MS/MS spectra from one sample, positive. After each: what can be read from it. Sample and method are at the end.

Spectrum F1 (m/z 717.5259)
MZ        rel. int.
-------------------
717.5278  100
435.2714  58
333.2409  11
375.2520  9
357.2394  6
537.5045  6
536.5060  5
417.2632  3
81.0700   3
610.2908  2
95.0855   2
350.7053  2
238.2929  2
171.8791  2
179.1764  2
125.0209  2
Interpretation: No annotation. Retention 11.8 min.

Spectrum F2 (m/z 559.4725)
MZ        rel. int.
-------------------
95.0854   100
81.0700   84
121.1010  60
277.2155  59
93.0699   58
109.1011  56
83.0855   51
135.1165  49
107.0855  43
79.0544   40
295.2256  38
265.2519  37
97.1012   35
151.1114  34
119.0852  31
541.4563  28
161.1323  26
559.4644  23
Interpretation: The ion is C36H63O4+. Retention 11.9 min.
Peaks: 79.0544 C6H7+; 81.0700 C6H9+; 83.0855 C6H11+; 93.0699 C7H9+; 95.0854 C7H11+; 97.1012 C7H13+; 107.0855 C8H11+; 109.1011 C8H13+; 119.0852 C9H11+; 151.1114 C10H15O+; 161.1323 C12H17+; 265.2519 C18H33O+; 277.2155 C18H29O2+; 295.2256 C18H31O3+

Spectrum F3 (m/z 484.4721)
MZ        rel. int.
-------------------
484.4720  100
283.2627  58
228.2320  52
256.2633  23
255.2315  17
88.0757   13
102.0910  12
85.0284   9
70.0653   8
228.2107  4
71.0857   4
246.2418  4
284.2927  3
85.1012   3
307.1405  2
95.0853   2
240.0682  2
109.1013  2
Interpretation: Tentative composition C30H62NO3+. Retention 11.9 min.
Peaks: 70.0653 C4H8N+; 71.0857 C5H11+; 85.0284 C4H5O2+; 85.1012 C6H13+; 88.0757 C4H10NO+; 95.0853 C7H11+; 102.0910 C5H12NO+; 228.2320 C14H30NO+; 246.2418 C14H32NO2+; 255.2315 C16H31O2+; 256.2633 C16H34NO+; 283.2627 C18H35O2+; 484.4720 C30H62NO3+ precursor

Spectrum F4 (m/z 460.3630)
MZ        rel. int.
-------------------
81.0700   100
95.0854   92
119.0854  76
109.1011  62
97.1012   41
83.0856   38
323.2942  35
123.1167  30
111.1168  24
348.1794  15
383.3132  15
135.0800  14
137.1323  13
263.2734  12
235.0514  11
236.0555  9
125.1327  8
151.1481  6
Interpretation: Likely formula C25H46O6 ([M+NH4]+, ion C25H50NO6+). Retention 11.9 min.
Peaks: 81.0700 C6H9+; 83.0856 C6H11+; 95.0854 C7H11+; 97.1012 C7H13+; 109.1011 C8H13+; 111.1168 C8H15+; 119.0854 C9H11+; 125.1327 C9H17+; 135.0800 C9H11O+; 137.1323 C10H17+; 151.1481 C11H19+; 263.2734 C19H35+; 323.2942 C21H39O2+

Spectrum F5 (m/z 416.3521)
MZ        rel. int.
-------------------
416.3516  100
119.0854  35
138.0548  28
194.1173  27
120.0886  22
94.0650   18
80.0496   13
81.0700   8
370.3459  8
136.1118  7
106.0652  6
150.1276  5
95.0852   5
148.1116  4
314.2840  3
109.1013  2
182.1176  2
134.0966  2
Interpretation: The ion is C27H46NO2+. Retention 11.9 min.
Peaks: 80.0496 C5H6N+; 81.0700 C6H9+; 94.0650 C6H8N+; 95.0852 C7H11+; 106.0652 C7H8N+; 109.1013 C8H13+; 119.0854 C9H11+; 134.0966 C9H12N+; 136.1118 C9H14N+; 138.0548 C7H8NO2+; 148.1116 C10H14N+; 150.1276 C10H16N+; 182.1176 C10H16NO2+; 194.1173 C11H16NO2+; 314.2840 C22H36N+; 370.3459 C26H44N+ (loss of CH2O2); 416.3516 C27H46NO2+ precursor

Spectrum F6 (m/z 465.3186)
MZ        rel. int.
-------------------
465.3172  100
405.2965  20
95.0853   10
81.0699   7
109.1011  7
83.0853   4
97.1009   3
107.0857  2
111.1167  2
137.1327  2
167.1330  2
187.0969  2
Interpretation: Likely formula C25H46O6 ([M+Na]+, ion C25H46NaO6+). Retention 11.9 min.
Possible structures for C25H46O6 [M+Na]+ (probability): 9% CCCCCCCCCCCCCCCCC(OC(C)=O)C(COC(C)=O)OC(C)=O (in silico); 91% none of these
Peaks: 81.0699 C6H9+; 83.0853 C6H11+; 95.0853 C7H11+; 97.1009 C7H13+; 107.0857 C8H11+; 109.1011 C8H13+; 111.1167 C8H15+; 137.1327 C10H17+; 187.0969 C9H15O4+; 405.2965 C23H42NaO4+ (loss of C2H4O2); 465.3172 C25H46NaO6+ precursor

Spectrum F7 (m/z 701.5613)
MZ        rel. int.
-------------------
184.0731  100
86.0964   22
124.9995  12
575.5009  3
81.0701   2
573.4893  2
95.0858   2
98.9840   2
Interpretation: Level 3: SM 34:2;O2 | C39H77N2O6P | [M+H]+. Only the total of carbons and double bonds is known. Retention 12.0 min.
Peaks: 86.0964 C5H12N+; 124.9995 C2H6O4P+; 184.0731 C5H15NO4P+

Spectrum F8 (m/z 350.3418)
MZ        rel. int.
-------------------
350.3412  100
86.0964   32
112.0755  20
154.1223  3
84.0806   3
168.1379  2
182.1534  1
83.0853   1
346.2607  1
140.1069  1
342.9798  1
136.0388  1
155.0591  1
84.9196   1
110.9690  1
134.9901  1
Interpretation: Likely formula C23H43NO ([M+H]+, ion C23H44NO+). Class: Piperidines. Retention 12.0 min.
Peaks: 83.0853 C6H11+; 84.0806 C5H10N+; 86.0964 C5H12N+; 112.0755 C6H10NO+; 154.1223 C9H16NO+; 168.1379 C10H18NO+; 182.1534 C11H20NO+; 350.3412 C23H44NO+ precursor

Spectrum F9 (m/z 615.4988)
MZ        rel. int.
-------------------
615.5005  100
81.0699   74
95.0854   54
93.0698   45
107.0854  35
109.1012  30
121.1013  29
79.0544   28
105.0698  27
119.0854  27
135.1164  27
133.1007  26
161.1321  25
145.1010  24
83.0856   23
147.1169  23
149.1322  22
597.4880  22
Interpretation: The ion is C39H67O5+. Class: Glycerolipids. Retention 12.0 min.
Peaks: 79.0544 C6H7+; 81.0699 C6H9+; 83.0856 C6H11+; 93.0698 C7H9+; 95.0854 C7H11+; 105.0698 C8H9+; 107.0854 C8H11+; 109.1012 C8H13+; 119.0854 C9H11+; 145.1010 C11H13+; 147.1169 C11H15+; 149.1322 C11H17+; 161.1321 C12H17+; 597.4880 C39H65O4+ (loss of H2O); 615.5005 C39H67O5+ precursor

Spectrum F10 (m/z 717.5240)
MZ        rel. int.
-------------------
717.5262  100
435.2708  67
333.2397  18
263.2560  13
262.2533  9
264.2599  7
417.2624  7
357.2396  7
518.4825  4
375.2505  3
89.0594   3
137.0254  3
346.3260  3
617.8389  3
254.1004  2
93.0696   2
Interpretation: Unknown. Retention 12.1 min.

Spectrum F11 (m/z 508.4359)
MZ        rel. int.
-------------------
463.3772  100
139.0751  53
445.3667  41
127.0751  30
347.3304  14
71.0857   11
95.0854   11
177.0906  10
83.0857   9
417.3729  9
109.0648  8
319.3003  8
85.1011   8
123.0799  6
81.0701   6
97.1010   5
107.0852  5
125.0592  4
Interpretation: Tentative composition C31H58NO4+. Retention 12.1 min.
Peaks: 71.0857 C5H11+; 81.0701 C6H9+; 83.0857 C6H11+; 85.1011 C6H13+; 95.0854 C7H11+; 97.1010 C7H13+; 107.0852 C8H11+; 109.0648 C7H9O+; 123.0799 C8H11O+; 125.0592 C7H9O2+; 127.0751 C7H11O2+; 139.0751 C8H11O2+; 177.0906 C11H13O2+; 319.3003 C22H39O+; 347.3304 C24H43O+; 417.3729 C28H49O2+ (loss of C3H9NO2); 445.3667 C29H49O3+ (loss of C2H9NO); 463.3772 C29H51O4+ (loss of C2H7N)

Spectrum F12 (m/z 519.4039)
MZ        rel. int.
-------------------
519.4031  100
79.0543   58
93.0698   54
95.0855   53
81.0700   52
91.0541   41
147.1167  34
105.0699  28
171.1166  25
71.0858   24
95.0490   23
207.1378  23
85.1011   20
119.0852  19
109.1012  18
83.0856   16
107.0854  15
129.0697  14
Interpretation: Tentative composition C32H55O5+. Retention 12.2 min.
Peaks: 71.0858 C5H11+; 79.0543 C6H7+; 81.0700 C6H9+; 83.0856 C6H11+; 85.1011 C6H13+; 91.0541 C7H7+; 93.0698 C7H9+; 95.0490 C6H7O+; 95.0855 C7H11+; 105.0699 C8H9+; 107.0854 C8H11+; 109.1012 C8H13+; 119.0852 C9H11+; 129.0697 C10H9+; 147.1167 C11H15+; 171.1166 C13H15+; 207.1378 C13H19O2+; 519.4031 C32H55O5+ precursor

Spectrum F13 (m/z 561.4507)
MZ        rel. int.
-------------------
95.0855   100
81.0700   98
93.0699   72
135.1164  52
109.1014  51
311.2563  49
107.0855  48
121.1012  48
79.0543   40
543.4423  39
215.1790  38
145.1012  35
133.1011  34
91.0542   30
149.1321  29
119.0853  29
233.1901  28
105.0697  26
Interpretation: The ion is C35H61O5+. Class: Glycerolipids. Retention 12.2 min.
Peaks: 79.0543 C6H7+; 81.0700 C6H9+; 91.0542 C7H7+; 93.0699 C7H9+; 95.0855 C7H11+; 105.0697 C8H9+; 107.0855 C8H11+; 109.1014 C8H13+; 119.0853 C9H11+; 145.1012 C11H13+; 149.1321 C11H17+; 215.1790 C16H23+; 233.1901 C16H25O+

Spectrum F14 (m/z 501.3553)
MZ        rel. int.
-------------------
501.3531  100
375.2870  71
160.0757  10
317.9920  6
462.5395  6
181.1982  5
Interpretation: No confident match or formula. Retention 12.2 min.

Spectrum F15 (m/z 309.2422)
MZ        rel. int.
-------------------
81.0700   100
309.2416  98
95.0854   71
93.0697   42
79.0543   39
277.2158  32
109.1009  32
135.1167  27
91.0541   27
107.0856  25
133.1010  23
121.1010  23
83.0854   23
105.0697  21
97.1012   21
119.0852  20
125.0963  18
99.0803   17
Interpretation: The ion is C19H33O3+. Retention 12.4 min.
Peaks: 79.0543 C6H7+; 81.0700 C6H9+; 83.0854 C6H11+; 91.0541 C7H7+; 93.0697 C7H9+; 95.0854 C7H11+; 97.1012 C7H13+; 99.0803 C6H11O+; 105.0697 C8H9+; 107.0856 C8H11+; 109.1009 C8H13+; 119.0852 C9H11+; 125.0963 C8H13O+; 277.2158 C18H29O2+ (loss of CH4O); 309.2416 C19H33O3+ precursor

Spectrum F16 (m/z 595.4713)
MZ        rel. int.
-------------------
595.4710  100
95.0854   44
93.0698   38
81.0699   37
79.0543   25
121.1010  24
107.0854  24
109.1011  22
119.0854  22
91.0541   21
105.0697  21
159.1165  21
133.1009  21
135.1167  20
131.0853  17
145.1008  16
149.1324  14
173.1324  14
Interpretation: The ion is C39H63O4+. Class: Glycerolipids. Retention 12.5 min.
Peaks: 79.0543 C6H7+; 81.0699 C6H9+; 91.0541 C7H7+; 93.0698 C7H9+; 95.0854 C7H11+; 105.0697 C8H9+; 107.0854 C8H11+; 109.1011 C8H13+; 119.0854 C9H11+; 131.0853 C10H11+; 145.1008 C11H13+; 149.1324 C11H17+; 159.1165 C12H15+; 173.1324 C13H17+; 595.4710 C39H63O4+ precursor

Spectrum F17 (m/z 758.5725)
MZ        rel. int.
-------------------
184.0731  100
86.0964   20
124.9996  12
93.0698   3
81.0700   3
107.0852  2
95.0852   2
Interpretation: Lipid PC 34:2 (C42H80NO8P, [M+H]+); chains and positions are not fixed. Retention 12.5 min.
Peaks: 86.0964 C5H12N+; 124.9996 C2H6O4P+; 184.0731 C5H15NO4P+

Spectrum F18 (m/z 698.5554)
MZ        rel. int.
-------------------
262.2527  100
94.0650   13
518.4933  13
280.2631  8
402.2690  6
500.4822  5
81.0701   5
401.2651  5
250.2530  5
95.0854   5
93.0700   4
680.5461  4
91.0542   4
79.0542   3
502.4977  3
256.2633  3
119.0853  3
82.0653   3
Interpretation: Likely formula C40H75NO8 ([M+H]+, ion C40H76NO8+). Class: Sphingolipids. Retention 12.5 min.
Peaks: 81.0701 C6H9+; 93.0700 C7H9+; 94.0650 C6H8N+; 95.0854 C7H11+; 250.2530 C17H32N+; 262.2527 C18H32N+; 280.2631 C18H34NO+; 500.4822 C34H62NO+; 518.4933 C34H64NO2+

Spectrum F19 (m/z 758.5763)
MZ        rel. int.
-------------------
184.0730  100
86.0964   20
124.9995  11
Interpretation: Unknown. Retention 12.5 min.

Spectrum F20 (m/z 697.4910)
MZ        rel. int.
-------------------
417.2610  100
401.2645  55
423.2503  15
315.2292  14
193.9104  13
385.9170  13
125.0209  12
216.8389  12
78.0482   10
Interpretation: Not annotated. Retention 12.6 min.

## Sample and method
The study covers: Homo sapiens, Solanum lycopersicum
Acquired on: Q Exactive
Study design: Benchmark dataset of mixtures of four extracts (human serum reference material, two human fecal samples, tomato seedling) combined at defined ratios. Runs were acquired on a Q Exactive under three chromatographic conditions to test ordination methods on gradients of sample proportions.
This injection: group: mixture percent fecal 1_fecal 2_tomato_serum: 40_20_20_20; method: C18-RTshift chromatography, positive mode, Q Exactive; extract: 70/30 methanol/water, SPE; material: mixture of extracts
Study: Gradient benchmark dataset for ordination methods (q-Orbitrap data only)
Tags: non-targeted LC-MS/MS, metabolomics, Benchmarking dataset, Gradient benchmarking dataset
Repository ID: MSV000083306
